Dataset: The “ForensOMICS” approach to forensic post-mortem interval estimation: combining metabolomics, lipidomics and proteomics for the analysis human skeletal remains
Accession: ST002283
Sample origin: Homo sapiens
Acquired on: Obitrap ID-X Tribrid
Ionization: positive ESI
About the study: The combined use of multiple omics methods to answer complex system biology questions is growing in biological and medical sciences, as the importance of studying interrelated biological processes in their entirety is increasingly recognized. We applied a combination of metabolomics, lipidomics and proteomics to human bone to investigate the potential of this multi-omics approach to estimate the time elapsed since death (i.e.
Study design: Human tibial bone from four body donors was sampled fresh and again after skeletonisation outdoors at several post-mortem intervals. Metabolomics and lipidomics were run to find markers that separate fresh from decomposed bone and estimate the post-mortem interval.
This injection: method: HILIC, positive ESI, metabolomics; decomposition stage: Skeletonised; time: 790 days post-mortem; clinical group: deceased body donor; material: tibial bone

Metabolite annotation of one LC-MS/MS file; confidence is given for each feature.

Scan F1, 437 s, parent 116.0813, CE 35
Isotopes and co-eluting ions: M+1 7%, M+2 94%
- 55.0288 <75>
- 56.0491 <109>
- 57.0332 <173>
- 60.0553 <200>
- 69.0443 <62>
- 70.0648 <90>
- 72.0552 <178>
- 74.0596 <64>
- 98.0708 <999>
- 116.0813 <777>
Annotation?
Likely formula C4H9N3O ([M+H]+, ion C4H10N3O+).
Possible structures for C4H9N3O [M+H]+ (probability): 2-amino-1,4,5,6-tetrahydropyrimidin-6-ol, NC1=NCCC(O)N1 (0.34); 2-(3-oxopropyl)guanidine, NC(N)=NCCC=O (0.04); not listed (0.62)
Peak formulas, by exact mass: 55.0288 = C2H3N2+ (loss of C2H7NO); 56.0491 = C3H6N+ (loss of CH4N2O); 57.0332 = C3H5O+ (loss of CH5N3); 69.0443 = C3H5N2+ (loss of CH5NO); 74.0596 = C3H8NO+ (loss of CH2N2); 98.0708 = C4H8N3+ (loss of H2O); 116.0813 = precursor

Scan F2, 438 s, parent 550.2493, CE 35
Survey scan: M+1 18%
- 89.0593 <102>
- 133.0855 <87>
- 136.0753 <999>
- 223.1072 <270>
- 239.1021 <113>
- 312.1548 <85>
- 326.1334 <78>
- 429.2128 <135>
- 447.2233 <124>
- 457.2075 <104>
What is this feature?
Likely formula C25H35N5O9 ([M+H]+, ion C25H36N5O9+). Class: Polypeptides.
Possible structures for C25H35N5O9 [M+H]+ (probability): CC(C)CC(NC(=O)C1CCC(=O)N1)C(=O)NC(CO)C(=O)NC(Cc1ccc(O)cc1)C(=O)NCC(=O)O (in silico) (0.12); CCC(C)C(NC(=O)C1CCC(=O)N1)C(=O)NC(CO)C(=O)NC(Cc1ccc(O)cc1)C(=O)NCC(=O)O (in silico) (0.04); not listed (0.84)
Peak formulas, by exact mass: 89.0593 = C4H9O2+; 133.0855 = C6H13O3+; 136.0753 = C8H10NO+; 223.1072 = C11H15N2O3+; 239.1021 = C11H15N2O4+; 326.1334 = C14H20N3O6+

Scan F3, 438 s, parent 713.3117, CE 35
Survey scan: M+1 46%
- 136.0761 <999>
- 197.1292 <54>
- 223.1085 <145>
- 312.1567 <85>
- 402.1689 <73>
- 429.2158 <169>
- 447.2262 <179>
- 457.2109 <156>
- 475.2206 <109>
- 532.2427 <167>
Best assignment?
Ion C34H44F2N8O5P+; neutral C34H43F2N8O5P, RDBE 17; structure open.
Peak formulas, by exact mass: 136.0761 = C5H11FNO2+

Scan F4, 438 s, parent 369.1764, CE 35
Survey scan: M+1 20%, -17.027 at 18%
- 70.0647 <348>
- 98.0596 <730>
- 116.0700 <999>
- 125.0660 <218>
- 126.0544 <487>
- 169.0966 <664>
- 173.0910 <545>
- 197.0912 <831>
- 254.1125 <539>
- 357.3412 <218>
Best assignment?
Likely formula C16H24N4O6 ([M+H]+, ion C16H25N4O6+).
Possible structures for C16H24N4O6 [M+H]+ (probability): CC(NC(=O)C1CCCN1C=O)C(=O)NCC(=O)N1CCCC1C(=O)O (in silico) (0.22); not listed (0.78)
Peak formulas, by exact mass: 70.0647 = C4H8N+; 98.0596 = C5H8NO+; 116.0700 = C5H10NO2+; 126.0544 = C6H8NO2+; 169.0966 = C8H13N2O2+; 173.0910 = C7H13N2O3+ (loss of C9H12N2O3); 197.0912 = C9H13N2O3+ (loss of C7H12N2O3); 254.1125 = C11H16N3O4+ (loss of C5H9NO2)

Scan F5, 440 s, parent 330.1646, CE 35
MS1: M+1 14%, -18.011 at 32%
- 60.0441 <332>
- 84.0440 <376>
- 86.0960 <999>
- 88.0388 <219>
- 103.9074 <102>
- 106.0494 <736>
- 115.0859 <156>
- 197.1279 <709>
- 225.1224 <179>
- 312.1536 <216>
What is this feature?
Ion formula C14H24N3O6+; adduct and structure open. Class: Carboxylic acids and derivatives.
Possible structures (probability): Glu-Leu-Ser, CC(C)CC(NC(=O)C(N)CCC(=O)O)C(=O)NC(CO)C(=O)O as [M+H-H2O]+ (0.12); CC(C)CC(NC(=O)C1CCC(=O)N1)C(=O)NC(CO)C(=O)O as [M+H]+ (in silico) (0.07); Glu-Ile-Ser, CCC(C)C(NC(=O)C(N)CCC(=O)O)C(=O)NC(CO)C(=O)O as [M+H-H2O]+ (0.04); not listed (0.77)
Peak formulas, by exact mass: 60.0441 = C2H6NO+; 84.0440 = C4H6NO+; 86.0960 = C5H12N+; 88.0388 = C3H6NO2+; 106.0494 = C3H8NO3+; 115.0859 = C5H11N2O+; 197.1279 = C10H17N2O2+ (loss of C4H7NO4); 225.1224 = C11H17N2O3+ (loss of C3H7NO3); 312.1536 = C14H22N3O5+ (loss of H2O)

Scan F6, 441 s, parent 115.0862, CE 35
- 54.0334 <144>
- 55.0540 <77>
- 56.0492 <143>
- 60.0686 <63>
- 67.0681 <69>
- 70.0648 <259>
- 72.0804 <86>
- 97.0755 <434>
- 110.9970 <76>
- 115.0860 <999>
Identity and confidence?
Ion formula C5H11N2O+; adduct and structure open.
Peak formulas, by exact mass: 54.0334 = C3H4N+ (loss of C2H7NO); 55.0540 = C4H7+ (loss of CH4N2O); 56.0492 = C3H6N+ (loss of C2H5NO); 70.0648 = C4H8N+ (loss of CH3NO); 72.0804 = C4H10N+ (loss of HNCO); 97.0755 = C5H9N2+ (loss of H2O); 115.0860 = precursor

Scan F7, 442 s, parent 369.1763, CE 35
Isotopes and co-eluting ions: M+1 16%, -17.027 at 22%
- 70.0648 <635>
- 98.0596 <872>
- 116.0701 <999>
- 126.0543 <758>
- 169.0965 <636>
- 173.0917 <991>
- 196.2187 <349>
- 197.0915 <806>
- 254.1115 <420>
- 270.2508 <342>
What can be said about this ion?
Likely formula C16H24N4O6 ([M+H]+, ion C16H25N4O6+).
Possible structures for C16H24N4O6 [M+H]+ (probability): CC(NC(=O)C1CCCN1C=O)C(=O)NCC(=O)N1CCCC1C(=O)O (in silico) (0.22); not listed (0.78)
Peak formulas, by exact mass: 70.0648 = C4H8N+; 98.0596 = C5H8NO+; 116.0701 = C5H10NO2+; 126.0543 = C6H8NO2+; 169.0965 = C8H13N2O2+; 173.0917 = C7H13N2O3+ (loss of C9H12N2O3); 197.0915 = C9H13N2O3+ (loss of C7H12N2O3); 254.1115 = C11H16N3O4+ (loss of C5H9NO2)

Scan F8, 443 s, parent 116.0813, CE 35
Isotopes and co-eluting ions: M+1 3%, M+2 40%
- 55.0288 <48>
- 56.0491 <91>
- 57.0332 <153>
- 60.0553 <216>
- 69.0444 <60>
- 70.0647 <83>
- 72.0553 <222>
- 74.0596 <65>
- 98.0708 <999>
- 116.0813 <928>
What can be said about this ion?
Likely formula C4H9N3O ([M+H]+, ion C4H10N3O+).
Possible structures for C4H9N3O [M+H]+ (probability): 2-amino-1,4,5,6-tetrahydropyrimidin-6-ol, NC1=NCCC(O)N1 (0.34); 2-(3-oxopropyl)guanidine, NC(N)=NCCC=O (0.04); not listed (0.62)
Peak formulas, by exact mass: 55.0288 = C2H3N2+ (loss of C2H7NO); 56.0491 = C3H6N+ (loss of CH4N2O); 57.0332 = C3H5O+ (loss of CH5N3); 69.0444 = C3H5N2+ (loss of CH5NO); 98.0708 = C4H8N3+ (loss of H2O); 116.0813 = precursor
